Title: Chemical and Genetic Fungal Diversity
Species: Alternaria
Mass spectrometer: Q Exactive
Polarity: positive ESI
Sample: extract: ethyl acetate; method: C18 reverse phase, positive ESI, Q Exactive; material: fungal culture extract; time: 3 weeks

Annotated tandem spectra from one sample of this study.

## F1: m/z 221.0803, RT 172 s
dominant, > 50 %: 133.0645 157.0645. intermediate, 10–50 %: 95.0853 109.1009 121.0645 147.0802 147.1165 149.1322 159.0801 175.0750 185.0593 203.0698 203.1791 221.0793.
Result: Fragment formulas: 203.0698 C12H11O3+, 157.0645 C11H9O+, 133.0645 C9H9O+. The ion is C12H13O4+. (p = 1.00)

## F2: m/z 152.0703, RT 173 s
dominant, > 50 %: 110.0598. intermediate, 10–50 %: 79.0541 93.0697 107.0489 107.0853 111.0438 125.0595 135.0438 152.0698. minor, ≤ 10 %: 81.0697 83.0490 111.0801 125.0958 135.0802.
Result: Fragment formulas: 135.0438 C8H7O2+, 110.0598 C6H8NO+. The ion is C8H10NO2+. (p = 1.00)

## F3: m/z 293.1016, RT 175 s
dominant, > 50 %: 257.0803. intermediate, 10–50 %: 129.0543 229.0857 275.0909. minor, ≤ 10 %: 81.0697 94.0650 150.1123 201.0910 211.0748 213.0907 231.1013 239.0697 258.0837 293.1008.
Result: Fragments: 275.0909 C15H15O5+, 257.0803 C15H13O4+, 229.0857 C14H13O3+, 201.0910 C13H13O2+. Level 3: C15H16O6 | [M+H]+ | Altenuene or isomer | COc1cc(O)c2c(c1)C1=CC(O)C(O)CC1(C)OC2=O

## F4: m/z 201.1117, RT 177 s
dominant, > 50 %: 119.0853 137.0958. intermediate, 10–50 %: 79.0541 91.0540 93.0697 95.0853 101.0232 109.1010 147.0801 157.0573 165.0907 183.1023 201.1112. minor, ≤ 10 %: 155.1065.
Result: Fragments: 165.0907 C10H13O2+, 137.0958 C9H13O+, 119.0853 C9H11+. The ion is C10H17O4+. (p = 1.00)

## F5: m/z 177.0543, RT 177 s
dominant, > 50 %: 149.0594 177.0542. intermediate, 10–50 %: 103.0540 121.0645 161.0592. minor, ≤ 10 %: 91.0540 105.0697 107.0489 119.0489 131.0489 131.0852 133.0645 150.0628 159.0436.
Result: Fragments: 149.0594 C9H9O2+, 131.0489 C9H7O+, 121.0645 C8H9O+, 119.0489 C8H7O+, 103.0540 C8H7+, 91.0540 C7H7+. The ion is C10H9O3+. Possibly formed in the source. (p = 1.00)

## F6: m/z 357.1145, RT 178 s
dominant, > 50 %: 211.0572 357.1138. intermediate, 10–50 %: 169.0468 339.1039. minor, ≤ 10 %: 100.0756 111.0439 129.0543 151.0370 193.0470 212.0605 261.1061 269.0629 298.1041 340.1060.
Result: Fragment formulas: 339.1039 C14H20NaO8+, 211.0572 C8H12NaO5+, 193.0470 C8H10NaO4+, 169.0468 C6H10NaO4+. C14H22NaO9+; most likely C14H22O9 as [M+Na]+. No structure assigned. (p = 0.98)

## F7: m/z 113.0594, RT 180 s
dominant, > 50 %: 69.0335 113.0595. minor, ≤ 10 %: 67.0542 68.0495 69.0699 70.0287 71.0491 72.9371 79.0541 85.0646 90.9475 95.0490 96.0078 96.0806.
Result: Assigned ions: 69.0335 C4H5O+, 67.0542 C5H7+. The ion is C6H9O2+. (p = 1.00).
Structure candidates for C6H10O3 [M+H-H2O]+, most likely first: 0.14 (Hydroxyethyl)methacrylate, C=C(C)C(=O)OCCO; 0.86 other

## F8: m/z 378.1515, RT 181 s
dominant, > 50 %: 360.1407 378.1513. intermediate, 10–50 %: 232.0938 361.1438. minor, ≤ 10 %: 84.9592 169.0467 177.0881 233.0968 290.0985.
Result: Fragment formulas: 360.1407 C17H23NNaO6+, 232.0938 C11H15NNaO3+. C17H25NNaO7+; most likely C17H25NO7 as [M+Na]+. No structure assigned. (p = 0.87)

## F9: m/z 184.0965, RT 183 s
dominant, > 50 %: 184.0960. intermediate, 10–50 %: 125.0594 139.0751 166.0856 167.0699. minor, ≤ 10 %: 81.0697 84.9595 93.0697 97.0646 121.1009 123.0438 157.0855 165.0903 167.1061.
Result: The ion is C9H14NO3+. (p = 1.00)

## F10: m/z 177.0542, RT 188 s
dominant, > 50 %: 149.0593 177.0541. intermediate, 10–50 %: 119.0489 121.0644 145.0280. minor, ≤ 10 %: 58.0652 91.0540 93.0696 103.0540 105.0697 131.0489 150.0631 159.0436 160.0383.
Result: Peaks explained: 149.0593 C9H9O2+, 145.0280 C9H5O2+, 131.0489 C9H7O+, 121.0644 C8H9O+, 119.0489 C8H7O+, 103.0540 C8H7+. The ion is C10H9O3+. (p = 1.00)

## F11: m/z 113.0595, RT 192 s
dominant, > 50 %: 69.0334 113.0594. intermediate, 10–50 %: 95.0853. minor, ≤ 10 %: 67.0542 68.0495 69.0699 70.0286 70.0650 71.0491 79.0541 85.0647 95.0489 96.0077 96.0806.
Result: Peaks explained: 69.0699 C5H9+, 69.0334 C4H5O+, 67.0542 C5H7+. The ion is C6H9O2+. Possibly formed in the source. (p = 1.00)

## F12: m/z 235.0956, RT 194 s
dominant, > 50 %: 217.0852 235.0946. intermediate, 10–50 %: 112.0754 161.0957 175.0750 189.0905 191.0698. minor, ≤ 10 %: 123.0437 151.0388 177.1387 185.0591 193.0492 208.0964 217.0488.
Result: C13H15O4+; most likely C13H14O4 as [M+H]+. No structure assigned. (p = 0.81)

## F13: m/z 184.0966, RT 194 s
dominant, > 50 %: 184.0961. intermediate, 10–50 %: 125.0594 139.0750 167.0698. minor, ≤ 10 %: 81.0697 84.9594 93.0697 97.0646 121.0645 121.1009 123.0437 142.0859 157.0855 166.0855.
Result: Assigned ions: 139.0750 C8H11O2+, 125.0594 C7H9O2+. The ion is C9H14NO3+. (p = 1.00)

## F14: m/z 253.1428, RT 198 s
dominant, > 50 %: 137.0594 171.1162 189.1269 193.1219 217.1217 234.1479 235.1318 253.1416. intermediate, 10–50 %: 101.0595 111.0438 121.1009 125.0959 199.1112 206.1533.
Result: Peaks explained: 235.1318 C14H19O3+, 217.1217 C14H17O2+, 193.1219 C12H17O2+, 189.1269 C13H17O+, 171.1162 C13H15+, 137.0594 C8H9O2+. The ion is C14H21O4+. (p = 1.00)

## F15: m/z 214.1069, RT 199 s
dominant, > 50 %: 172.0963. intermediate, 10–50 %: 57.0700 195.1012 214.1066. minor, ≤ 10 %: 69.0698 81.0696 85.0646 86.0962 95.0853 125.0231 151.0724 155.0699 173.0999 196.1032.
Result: Peaks explained: 172.0963 C8H14NO3+, 86.0962 C5H12N+, 57.0700 C4H9+. The ion is C10H16NO4+. (p = 1.00)

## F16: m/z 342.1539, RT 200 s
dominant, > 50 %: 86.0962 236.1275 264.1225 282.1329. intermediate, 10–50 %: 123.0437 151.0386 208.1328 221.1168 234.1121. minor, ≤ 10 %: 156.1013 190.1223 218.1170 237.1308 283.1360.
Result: Fragments: 282.1329 C14H20NO5+, 236.1275 C13H18NO3+. The ion is C16H24NO7+. (p = 0.99)

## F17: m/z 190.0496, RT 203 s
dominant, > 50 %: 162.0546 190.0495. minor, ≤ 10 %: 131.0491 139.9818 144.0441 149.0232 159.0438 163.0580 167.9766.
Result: C10H8NO3+; most likely C10H7NO3 as [M+H]+. No structure assigned. (p = 0.88).
Structure candidates for C10H7NO3 [M+H]+, most likely first: 0.44 Kynurenic acid, O=C(O)c1cc(=O)c2ccccc2[nH]1; 0.56 other

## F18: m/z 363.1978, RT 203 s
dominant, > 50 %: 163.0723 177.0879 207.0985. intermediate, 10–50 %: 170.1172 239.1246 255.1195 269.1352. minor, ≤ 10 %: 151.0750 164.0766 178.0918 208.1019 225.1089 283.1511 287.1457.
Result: Peaks explained: 269.1352 C10H17N6O3+, 177.0879 C7H9N6+, 170.1172 C9H16NO2+, 163.0723 C6H7N6+. C13H27N6O6+; most likely C13H26N6O6 as [M+H]+. No structure assigned. (p = 0.94).
Structure candidates for C13H26N6O6 [M+H]+, most likely first: 0.46 COCN(CO)c1nc(N(CO)COC)nc(N(COC)COC)n1; 0.23 COCN(COC)c1nc(N(CO)CO)nc(N(COC)COC)n1; 0.31 other

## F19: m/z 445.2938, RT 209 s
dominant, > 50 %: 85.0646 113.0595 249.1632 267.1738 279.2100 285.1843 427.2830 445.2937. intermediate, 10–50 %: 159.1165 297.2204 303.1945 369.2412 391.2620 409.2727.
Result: Fragments: 267.1738 C19H23O+, 85.0646 C5H9O+. The ion is C27H41O5+. (p = 1.00)

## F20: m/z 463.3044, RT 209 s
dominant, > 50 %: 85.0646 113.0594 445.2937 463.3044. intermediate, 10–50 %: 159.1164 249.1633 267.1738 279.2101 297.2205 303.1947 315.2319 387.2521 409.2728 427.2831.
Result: Fragments: 445.2937 C27H41O5+, 113.0594 C6H9O2+, 85.0646 C5H9O+. The ion is C27H43O6+. (p = 1.00)
